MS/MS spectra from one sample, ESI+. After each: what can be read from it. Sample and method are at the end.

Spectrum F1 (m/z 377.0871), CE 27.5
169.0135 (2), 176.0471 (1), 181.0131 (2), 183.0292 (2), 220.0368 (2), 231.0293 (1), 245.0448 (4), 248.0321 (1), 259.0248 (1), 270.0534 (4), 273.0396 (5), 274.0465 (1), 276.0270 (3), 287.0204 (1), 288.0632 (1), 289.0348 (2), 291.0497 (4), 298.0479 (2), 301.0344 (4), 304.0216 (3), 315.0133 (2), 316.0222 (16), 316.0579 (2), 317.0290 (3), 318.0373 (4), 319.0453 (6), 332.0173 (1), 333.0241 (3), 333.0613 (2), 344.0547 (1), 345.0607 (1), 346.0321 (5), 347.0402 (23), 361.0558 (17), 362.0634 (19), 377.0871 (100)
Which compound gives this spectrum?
Likely formula C18H16O9 ([M+H]+, ion C18H17O9+). Class: Flavonoids.
Fragment ions: 169.0135 C7H5O5+; 181.0131 C8H5O5+ (loss of C10H12O4); 183.0292 C8H7O5+ (loss of C10H10O4); 231.0293 C12H7O5+ (loss of C6H10O4); 245.0448 C13H9O5+ (loss of C5H8O4); 259.0248 C13H7O6+ (loss of C5H10O3); 270.0534 C15H10O5+•; 273.0396 C14H9O6+ (loss of C4H8O3); 276.0270 C13H8O7+•; 289.0348 C14H9O7+ (loss of C4H8O2); 291.0497 C14H11O7+ (loss of C4H6O2); 301.0344 C15H9O7+ (loss of C3H8O2); 304.0216 C14H8O8+•; 316.0222 C15H8O8+•; 317.0290 C15H9O8+ (loss of C3H8O); 318.0373 C15H10O8+•; 319.0453 C15H11O8+ (loss of C3H6O); 333.0241 C15H9O9+ (loss of C3H8); 333.0613 C16H13O8+ (loss of C2H4O); 345.0607 C17H13O8+ (loss of CH4O); 347.0402 C16H11O9+ (loss of C2H6); 361.0558 C17H13O9+ (loss of CH4); 362.0634 C17H14O9+•; 377.0871 C18H17O9+ precursor
Possible structures for C18H16O9 [M+H]+ (probability): COc1cc(-c2oc3c(OC)c(O)cc(O)c3c(=O)c2OC)cc(O)c1O (in silico) (8%); Hibiscetin 3,7,4'-trimethyl ether, COc1cc(O)c2c(=O)c(OC)c(-c3cc(O)c(OC)c(O)c3)oc2c1O (5%); other (87%)

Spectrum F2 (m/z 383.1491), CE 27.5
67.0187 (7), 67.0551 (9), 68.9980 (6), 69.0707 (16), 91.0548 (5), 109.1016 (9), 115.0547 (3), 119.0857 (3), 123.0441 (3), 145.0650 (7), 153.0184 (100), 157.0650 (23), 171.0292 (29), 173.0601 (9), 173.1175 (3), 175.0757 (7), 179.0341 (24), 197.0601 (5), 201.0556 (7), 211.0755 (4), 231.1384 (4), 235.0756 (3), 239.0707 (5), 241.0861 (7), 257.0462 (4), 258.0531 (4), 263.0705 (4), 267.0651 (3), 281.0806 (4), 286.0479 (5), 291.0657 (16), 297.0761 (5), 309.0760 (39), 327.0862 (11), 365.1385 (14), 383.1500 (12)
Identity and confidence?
Composition C22H23O6+; not identified further. Class: Flavonoids.
Fragment ions: 67.0187 C4H3O+; 67.0551 C5H7+; 68.9980 C3HO2+; 69.0707 C5H9+; 91.0548 C7H7+; 109.1016 C8H13+; 145.0650 C10H9O+; 153.0184 C7H5O4+; 157.0650 C11H9O+; 171.0292 C7H7O5+; 173.0601 C11H9O2+; 175.0757 C11H11O2+; 179.0341 C9H7O4+; 197.0601 C13H9O2+ (loss of C9H14O4); 201.0556 C12H9O3+ (loss of C10H14O3); 239.0707 C15H11O3+ (loss of C7H12O3); 241.0861 C15H13O3+ (loss of C7H10O3); 297.0761 C17H13O5+ (loss of C5H10O); 309.0760 C18H13O5+ (loss of C4H10O); 327.0862 C18H15O6+ (loss of C4H8); 365.1385 C22H21O5+ (loss of H2O); 383.1500 C22H23O6+ precursor

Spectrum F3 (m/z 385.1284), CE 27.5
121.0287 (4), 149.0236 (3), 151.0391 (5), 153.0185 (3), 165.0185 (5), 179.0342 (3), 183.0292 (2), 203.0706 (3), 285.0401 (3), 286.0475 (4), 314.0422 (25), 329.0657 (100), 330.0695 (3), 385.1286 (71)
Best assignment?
Likely formula C21H20O7 ([M+H]+, ion C21H21O7+). Class: Flavonoids.
Fragment ions: 121.0287 C7H5O2+; 151.0391 C8H7O3+; 165.0185 C8H5O4+; 314.0422 C16H10O7+•; 329.0657 C17H13O7+ (loss of C4H8); 385.1286 C21H21O7+ precursor
Possible structures for C21H20O7 [M+H]+ (probability): COc1cc(-c2oc3c(CC=C(C)C)c(O)cc(O)c3c(=O)c2O)ccc1O (9%); COc1c(-c2ccc(O)c(O)c2)oc2c(CC=C(C)C)c(O)cc(O)c2c1=O (3%); other (88%)

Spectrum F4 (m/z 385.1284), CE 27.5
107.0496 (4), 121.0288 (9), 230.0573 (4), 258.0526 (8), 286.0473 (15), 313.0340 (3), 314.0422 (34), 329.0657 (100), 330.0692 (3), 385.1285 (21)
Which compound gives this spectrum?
Likely formula C21H20O7 ([M+H]+, ion C21H21O7+).
Fragment ions: 107.0496 C7H7O+; 121.0288 C7H5O2+; 286.0473 C15H10O6+•; 314.0422 C16H10O7+•; 329.0657 C17H13O7+ (loss of C4H8); 385.1285 C21H21O7+ precursor
Possible structures for C21H20O7 [M+H]+ (probability): COc1cc(-c2oc3c(CC=C(C)C)c(O)cc(O)c3c(=O)c2O)ccc1O (9%); COc1c(-c2ccc(O)c(O)c2)oc2c(CC=C(C)C)c(O)cc(O)c2c1=O (3%); other (88%)

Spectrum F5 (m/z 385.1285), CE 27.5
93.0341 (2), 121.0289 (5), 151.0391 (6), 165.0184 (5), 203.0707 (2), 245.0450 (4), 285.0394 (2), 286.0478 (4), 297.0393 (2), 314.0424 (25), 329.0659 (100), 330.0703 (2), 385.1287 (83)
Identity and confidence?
Likely formula C21H20O7 ([M+H]+, ion C21H21O7+).
Fragment ions: 121.0289 C7H5O2+; 151.0391 C8H7O3+; 165.0184 C8H5O4+; 245.0450 C13H9O5+ (loss of C8H12O2); 314.0424 C16H10O7+•; 329.0659 C17H13O7+ (loss of C4H8); 385.1287 C21H21O7+ precursor
Possible structures for C21H20O7 [M+H]+ (probability): COc1cc(-c2oc3c(CC=C(C)C)c(O)cc(O)c3c(=O)c2O)ccc1O (9%); COc1c(-c2ccc(O)c(O)c2)oc2c(CC=C(C)C)c(O)cc(O)c2c1=O (3%); other (88%)

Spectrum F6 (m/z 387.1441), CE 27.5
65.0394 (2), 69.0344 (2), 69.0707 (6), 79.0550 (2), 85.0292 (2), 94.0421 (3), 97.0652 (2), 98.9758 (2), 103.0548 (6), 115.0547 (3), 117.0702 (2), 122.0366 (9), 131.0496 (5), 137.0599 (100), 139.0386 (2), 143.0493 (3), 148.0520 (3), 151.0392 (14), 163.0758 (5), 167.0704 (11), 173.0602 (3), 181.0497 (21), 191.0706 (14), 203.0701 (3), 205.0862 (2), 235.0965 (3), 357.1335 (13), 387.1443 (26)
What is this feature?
Composition C21H23O7+; not identified further.
Fragment ions: 69.0707 C5H9+; 103.0548 C8H7+; 131.0496 C9H7O+; 137.0599 C8H9O2+; 151.0392 C8H7O3+; 163.0758 C10H11O2+; 167.0704 C9H11O3+; 181.0497 C9H9O4+; 191.0706 C11H11O3+ (loss of C10H12O4); 357.1335 C20H21O6+ (loss of CH2O); 387.1443 C21H23O7+ precursor

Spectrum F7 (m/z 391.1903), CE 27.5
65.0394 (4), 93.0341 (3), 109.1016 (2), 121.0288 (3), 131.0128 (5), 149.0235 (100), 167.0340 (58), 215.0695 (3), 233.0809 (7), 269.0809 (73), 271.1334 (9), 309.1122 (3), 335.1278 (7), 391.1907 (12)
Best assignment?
Composition C25H27O4+; not identified further.
Fragment ions: 149.0235 C8H5O3+; 167.0340 C8H7O4+; 233.0809 C13H13O4+ (loss of C12H14); 269.0809 C16H13O4+ (loss of C9H14); 271.1334 C17H19O3+ (loss of C8H8O); 335.1278 C21H19O4+ (loss of C4H8); 391.1907 C25H27O4+ precursor
Possible structures for C25H28O5 [M+H-H2O]+ (probability): C=C(C)C(O)CCC(C)=CCc1c(O)ccc(C(=O)C=Cc2ccc(O)cc2)c1O (11%); other (89%)

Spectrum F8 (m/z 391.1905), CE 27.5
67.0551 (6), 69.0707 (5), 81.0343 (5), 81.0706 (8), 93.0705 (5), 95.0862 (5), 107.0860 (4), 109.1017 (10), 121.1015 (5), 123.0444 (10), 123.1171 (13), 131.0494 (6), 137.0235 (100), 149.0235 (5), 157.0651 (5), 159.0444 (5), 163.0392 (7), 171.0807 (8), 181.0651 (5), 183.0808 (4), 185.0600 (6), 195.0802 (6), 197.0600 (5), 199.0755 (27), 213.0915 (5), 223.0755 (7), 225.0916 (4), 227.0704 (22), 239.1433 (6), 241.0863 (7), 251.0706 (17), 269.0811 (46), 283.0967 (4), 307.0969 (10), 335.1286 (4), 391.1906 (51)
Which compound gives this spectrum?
Tentative composition C25H27O4+.
Fragment ions: 67.0551 C5H7+; 69.0707 C5H9+; 81.0343 C5H5O+; 81.0706 C6H9+; 93.0705 C7H9+; 95.0862 C7H11+; 107.0860 C8H11+; 109.1017 C8H13+; 121.1015 C9H13+; 123.0444 C7H7O2+; 123.1171 C9H15+; 131.0494 C9H7O+; 137.0235 C7H5O3+; 149.0235 C8H5O3+; 157.0651 C11H9O+; 159.0444 C10H7O2+; 163.0392 C9H7O3+; 171.0807 C12H11O+; 181.0651 C13H9O+; 185.0600 C12H9O2+; 195.0802 C14H11O+ (loss of C11H16O3); 197.0600 C13H9O2+ (loss of C12H18O2); 199.0755 C13H11O2+ (loss of C12H16O2); 213.0915 C14H13O2+ (loss of C11H14O2); 223.0755 C15H11O2+ (loss of C10H16O2); 227.0704 C14H11O3+ (loss of C11H16O); 239.1433 C17H19O+ (loss of C8H8O3); 241.0863 C15H13O3+ (loss of C10H14O); 251.0706 C16H11O3+ (loss of C9H16O); 269.0811 C16H13O4+ (loss of C9H14); 307.0969 C19H15O4+ (loss of C6H12); 391.1906 C25H27O4+ precursor

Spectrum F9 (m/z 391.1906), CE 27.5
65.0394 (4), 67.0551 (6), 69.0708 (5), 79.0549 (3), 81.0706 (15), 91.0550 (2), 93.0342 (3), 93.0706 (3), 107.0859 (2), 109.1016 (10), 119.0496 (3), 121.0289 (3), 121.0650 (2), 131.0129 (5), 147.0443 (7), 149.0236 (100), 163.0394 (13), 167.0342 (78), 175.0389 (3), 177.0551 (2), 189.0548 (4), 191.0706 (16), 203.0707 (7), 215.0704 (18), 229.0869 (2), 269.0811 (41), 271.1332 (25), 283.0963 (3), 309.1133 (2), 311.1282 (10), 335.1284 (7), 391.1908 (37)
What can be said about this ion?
Composition C25H27O4+; not identified further.
Fragment ions: 65.0394 C5H5+; 67.0551 C5H7+; 69.0708 C5H9+; 81.0706 C6H9+; 109.1016 C8H13+; 147.0443 C9H7O2+; 149.0236 C8H5O3+; 163.0394 C9H7O3+; 167.0342 C8H7O4+; 191.0706 C11H11O3+; 203.0707 C12H11O3+ (loss of C13H16O); 215.0704 C13H11O3+ (loss of C12H16O); 269.0811 C16H13O4+ (loss of C9H14); 271.1332 C17H19O3+ (loss of C8H8O); 311.1282 C19H19O4+ (loss of C6H8); 335.1284 C21H19O4+ (loss of C4H8); 391.1908 C25H27O4+ precursor
Possible structures for C25H28O5 [M+H-H2O]+ (probability): C=C(C)C(O)CCC(C)=CCc1c(O)ccc(C(=O)C=Cc2ccc(O)cc2)c1O (11%); other (89%)

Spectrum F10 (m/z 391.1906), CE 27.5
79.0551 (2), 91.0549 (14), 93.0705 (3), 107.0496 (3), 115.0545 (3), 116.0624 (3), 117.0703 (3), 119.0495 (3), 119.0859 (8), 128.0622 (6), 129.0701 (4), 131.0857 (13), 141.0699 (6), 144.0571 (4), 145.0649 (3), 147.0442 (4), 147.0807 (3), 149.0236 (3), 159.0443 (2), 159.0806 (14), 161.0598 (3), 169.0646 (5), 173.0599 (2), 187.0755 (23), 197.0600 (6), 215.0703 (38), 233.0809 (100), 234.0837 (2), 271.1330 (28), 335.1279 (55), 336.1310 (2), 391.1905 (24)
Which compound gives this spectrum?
Likely formula C25H26O4 ([M+H]+, ion C25H27O4+).
Fragment ions: 91.0549 C7H7+; 119.0859 C9H11+; 131.0857 C10H11+; 141.0699 C11H9+; 147.0442 C9H7O2+; 159.0806 C11H11O+; 169.0646 C12H9O+; 187.0755 C12H11O2+; 197.0600 C13H9O2+ (loss of C12H18O2); 215.0703 C13H11O3+ (loss of C12H16O); 233.0809 C13H13O4+ (loss of C12H14); 271.1330 C17H19O3+ (loss of C8H8O); 335.1279 C21H19O4+ (loss of C4H8); 391.1905 C25H27O4+ precursor

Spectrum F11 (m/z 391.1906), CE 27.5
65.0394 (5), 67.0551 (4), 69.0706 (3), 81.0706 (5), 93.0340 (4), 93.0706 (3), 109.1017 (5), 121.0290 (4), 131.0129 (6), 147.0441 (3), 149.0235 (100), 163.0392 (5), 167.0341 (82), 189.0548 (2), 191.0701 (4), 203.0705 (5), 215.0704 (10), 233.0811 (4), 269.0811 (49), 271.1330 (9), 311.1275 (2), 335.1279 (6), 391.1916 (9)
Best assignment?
Composition C25H27O4+; not identified further.
Fragment ions: 65.0394 C5H5+; 81.0706 C6H9+; 109.1017 C8H13+; 149.0235 C8H5O3+; 163.0392 C9H7O3+; 167.0341 C8H7O4+; 203.0705 C12H11O3+ (loss of C13H16O); 215.0704 C13H11O3+ (loss of C12H16O); 233.0811 C13H13O4+ (loss of C12H14); 269.0811 C16H13O4+ (loss of C9H14); 271.1330 C17H19O3+ (loss of C8H8O); 335.1279 C21H19O4+ (loss of C4H8); 391.1916 C25H27O4+ precursor
Possible structures for C25H28O5 [M+H-H2O]+ (probability): C=C(C)C(O)CCC(C)=CCc1c(O)ccc(C(=O)C=Cc2ccc(O)cc2)c1O (11%); other (89%)

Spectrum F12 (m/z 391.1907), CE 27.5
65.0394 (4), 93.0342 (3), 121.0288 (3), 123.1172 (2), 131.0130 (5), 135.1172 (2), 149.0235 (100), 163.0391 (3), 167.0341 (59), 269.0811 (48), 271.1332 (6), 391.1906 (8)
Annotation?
Composition C25H27O4+; not identified further.
Fragment ions: 65.0394 C5H5+; 149.0235 C8H5O3+; 167.0341 C8H7O4+; 269.0811 C16H13O4+ (loss of C9H14); 271.1332 C17H19O3+ (loss of C8H8O); 391.1906 C25H27O4+ precursor
Possible structures for C25H28O5 [M+H-H2O]+ (probability): C=C(C)C(O)CCC(C)=CCc1c(O)ccc(C(=O)C=Cc2ccc(O)cc2)c1O (11%); other (89%)

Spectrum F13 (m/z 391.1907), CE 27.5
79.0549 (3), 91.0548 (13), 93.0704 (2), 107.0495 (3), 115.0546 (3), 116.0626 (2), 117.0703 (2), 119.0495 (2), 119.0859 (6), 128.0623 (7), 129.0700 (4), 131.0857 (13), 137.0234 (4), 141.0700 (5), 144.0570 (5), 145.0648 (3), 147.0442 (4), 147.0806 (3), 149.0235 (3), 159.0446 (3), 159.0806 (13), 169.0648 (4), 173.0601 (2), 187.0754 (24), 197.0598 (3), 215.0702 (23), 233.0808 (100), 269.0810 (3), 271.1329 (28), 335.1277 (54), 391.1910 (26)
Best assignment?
Composition C25H27O4+; not identified further.
Fragment ions: 91.0548 C7H7+; 119.0859 C9H11+; 131.0857 C10H11+; 141.0700 C11H9+; 147.0442 C9H7O2+; 159.0806 C11H11O+; 169.0648 C12H9O+; 187.0754 C12H11O2+; 215.0702 C13H11O3+ (loss of C12H16O); 233.0808 C13H13O4+ (loss of C12H14); 271.1329 C17H19O3+ (loss of C8H8O); 335.1277 C21H19O4+ (loss of C4H8); 391.1910 C25H27O4+ precursor

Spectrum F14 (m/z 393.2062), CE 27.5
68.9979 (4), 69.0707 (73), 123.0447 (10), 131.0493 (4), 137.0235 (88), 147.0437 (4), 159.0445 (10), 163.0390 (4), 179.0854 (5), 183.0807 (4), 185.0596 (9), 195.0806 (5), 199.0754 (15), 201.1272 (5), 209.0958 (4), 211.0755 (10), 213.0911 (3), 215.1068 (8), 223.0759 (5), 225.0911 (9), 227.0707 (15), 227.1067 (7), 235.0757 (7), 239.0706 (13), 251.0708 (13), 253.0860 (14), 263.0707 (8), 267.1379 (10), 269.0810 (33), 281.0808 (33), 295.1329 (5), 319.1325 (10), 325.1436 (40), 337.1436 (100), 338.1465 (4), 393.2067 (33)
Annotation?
Likely formula C25H28O4 ([M+H]+, ion C25H29O4+).
Fragment ions: 69.0707 C5H9+; 123.0447 C7H7O2+; 137.0235 C7H5O3+; 159.0445 C10H7O2+; 163.0390 C9H7O3+; 179.0854 C14H11+; 183.0807 C13H11O+; 185.0596 C12H9O2+; 195.0806 C14H11O+ (loss of C11H18O3); 199.0754 C13H11O2+ (loss of C12H18O2); 201.1272 C14H17O+ (loss of C11H12O3); 211.0755 C14H11O2+ (loss of C11H18O2); 215.1068 C14H15O2+ (loss of C11H14O2); 223.0759 C15H11O2+ (loss of C10H18O2); 225.0911 C15H13O2+ (loss of C10H16O2); 227.0707 C14H11O3+ (loss of C11H18O); 227.1067 C15H15O2+ (loss of C10H14O2); 235.0757 C16H11O2+ (loss of C9H18O2); 239.0706 C15H11O3+ (loss of C10H18O); 251.0708 C16H11O3+ (loss of C9H18O); 253.0860 C16H13O3+ (loss of C9H16O); 263.0707 C17H11O3+ (loss of C8H18O); 267.1379 C18H19O2+ (loss of C7H10O2); 269.0810 C16H13O4+ (loss of C9H16); 281.0808 C17H13O4+ (loss of C8H16); 295.1329 C19H19O3+ (loss of C6H10O); 319.1325 C21H19O3+ (loss of C4H10O); 325.1436 C20H21O4+ (loss of C5H8); 337.1436 C21H21O4+ (loss of C4H8); 393.2067 C25H29O4+ precursor
Possible structures for C25H28O4 [M+H]+ (probability): abyssinone-IV, CC(C)=CCc1cc(C2CC(=O)c3ccc(O)cc3O2)cc(CC=C(C)C)c1O (22%); abyssinone VI, CC(C)=CCc1cc(C=CC(=O)c2ccc(O)cc2O)cc(CC=C(C)C)c1O (6%); other (72%)

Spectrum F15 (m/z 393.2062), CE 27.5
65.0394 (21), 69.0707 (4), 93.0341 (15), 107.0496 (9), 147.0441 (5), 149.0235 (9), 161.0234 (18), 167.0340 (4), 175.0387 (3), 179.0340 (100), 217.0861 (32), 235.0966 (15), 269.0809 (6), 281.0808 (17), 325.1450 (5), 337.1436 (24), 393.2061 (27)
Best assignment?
Likely formula C25H28O4 ([M+H]+, ion C25H29O4+).
Fragment ions: 65.0394 C5H5+; 93.0341 C6H5O+; 107.0496 C7H7O+; 147.0441 C9H7O2+; 149.0235 C8H5O3+; 161.0234 C9H5O3+; 167.0340 C8H7O4+; 179.0340 C9H7O4+; 217.0861 C13H13O3+ (loss of C12H16O); 235.0966 C13H15O4+ (loss of C12H14); 269.0809 C16H13O4+ (loss of C9H16); 281.0808 C17H13O4+ (loss of C8H16); 337.1436 C21H21O4+ (loss of C4H8); 393.2061 C25H29O4+ precursor
Possible structures for C25H28O4 [M+H]+ (probability): CC(C)=CCc1cc2c(c(CC=C(C)C)c1O)OC(c1ccc(O)cc1)CC2=O (6%); CC(C)=CCc1cc(C(=O)C=Cc2ccc(O)cc2)c(O)c(CC=C(C)C)c1O (6%); other (88%)

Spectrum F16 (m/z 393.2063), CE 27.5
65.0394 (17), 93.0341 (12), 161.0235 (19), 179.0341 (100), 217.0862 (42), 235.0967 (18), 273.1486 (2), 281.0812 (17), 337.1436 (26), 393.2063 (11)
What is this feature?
Likely formula C25H28O4 ([M+H]+, ion C25H29O4+).
Fragment ions: 65.0394 C5H5+; 93.0341 C6H5O+; 161.0235 C9H5O3+; 179.0341 C9H7O4+; 217.0862 C13H13O3+ (loss of C12H16O); 235.0967 C13H15O4+ (loss of C12H14); 281.0812 C17H13O4+ (loss of C8H16); 337.1436 C21H21O4+ (loss of C4H8); 393.2063 C25H29O4+ precursor
Possible structures for C25H28O4 [M+H]+ (probability): CC(C)=CCc1cc2c(c(CC=C(C)C)c1O)OC(c1ccc(O)cc1)CC2=O (6%); CC(C)=CCc1cc(C(=O)C=Cc2ccc(O)cc2)c(O)c(CC=C(C)C)c1O (6%); other (88%)

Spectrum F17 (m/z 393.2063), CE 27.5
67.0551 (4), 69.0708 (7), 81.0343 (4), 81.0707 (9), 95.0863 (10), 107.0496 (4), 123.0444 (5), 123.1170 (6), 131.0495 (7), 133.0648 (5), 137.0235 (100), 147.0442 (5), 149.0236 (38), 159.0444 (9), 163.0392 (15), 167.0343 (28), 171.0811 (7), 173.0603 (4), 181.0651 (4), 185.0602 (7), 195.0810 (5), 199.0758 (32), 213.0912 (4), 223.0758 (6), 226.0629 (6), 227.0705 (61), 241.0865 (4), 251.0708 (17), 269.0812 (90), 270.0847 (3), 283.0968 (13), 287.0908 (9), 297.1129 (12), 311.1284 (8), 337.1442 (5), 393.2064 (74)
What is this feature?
Likely formula C25H28O4 ([M+H]+, ion C25H29O4+).
Fragment ions: 69.0708 C5H9+; 81.0707 C6H9+; 95.0863 C7H11+; 123.0444 C7H7O2+; 123.1170 C9H15+; 131.0495 C9H7O+; 133.0648 C9H9O+; 137.0235 C7H5O3+; 147.0442 C9H7O2+; 149.0236 C8H5O3+; 159.0444 C10H7O2+; 163.0392 C9H7O3+; 167.0343 C8H7O4+; 171.0811 C12H11O+; 185.0602 C12H9O2+; 195.0810 C14H11O+ (loss of C11H18O3); 199.0758 C13H11O2+ (loss of C12H18O2); 223.0758 C15H11O2+ (loss of C10H18O2); 227.0705 C14H11O3+ (loss of C11H18O); 241.0865 C15H13O3+ (loss of C10H16O); 251.0708 C16H11O3+ (loss of C9H18O); 269.0812 C16H13O4+ (loss of C9H16); 283.0968 C17H15O4+ (loss of C8H14); 297.1129 C18H17O4+ (loss of C7H12); 311.1284 C19H19O4+ (loss of C6H10); 337.1442 C21H21O4+ (loss of C4H8); 393.2064 C25H29O4+ precursor

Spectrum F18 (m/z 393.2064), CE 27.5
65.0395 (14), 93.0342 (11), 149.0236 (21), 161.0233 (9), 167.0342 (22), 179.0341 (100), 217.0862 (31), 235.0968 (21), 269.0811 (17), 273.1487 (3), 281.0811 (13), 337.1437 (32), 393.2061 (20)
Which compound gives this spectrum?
Likely formula C25H28O4 ([M+H]+, ion C25H29O4+).
Fragment ions: 65.0395 C5H5+; 93.0342 C6H5O+; 149.0236 C8H5O3+; 161.0233 C9H5O3+; 167.0342 C8H7O4+; 179.0341 C9H7O4+; 217.0862 C13H13O3+ (loss of C12H16O); 235.0968 C13H15O4+ (loss of C12H14); 269.0811 C16H13O4+ (loss of C9H16); 281.0811 C17H13O4+ (loss of C8H16); 337.1437 C21H21O4+ (loss of C4H8); 393.2061 C25H29O4+ precursor
Possible structures for C25H28O4 [M+H]+ (probability): CC(C)=CCc1cc2c(c(CC=C(C)C)c1O)OC(c1ccc(O)cc1)CC2=O (6%); CC(C)=CCc1cc(C(=O)C=Cc2ccc(O)cc2)c(O)c(CC=C(C)C)c1O (6%); other (88%)

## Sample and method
Study organism: Rhynchosia volubilis
Mass spectrometer: Q Exactive
Study: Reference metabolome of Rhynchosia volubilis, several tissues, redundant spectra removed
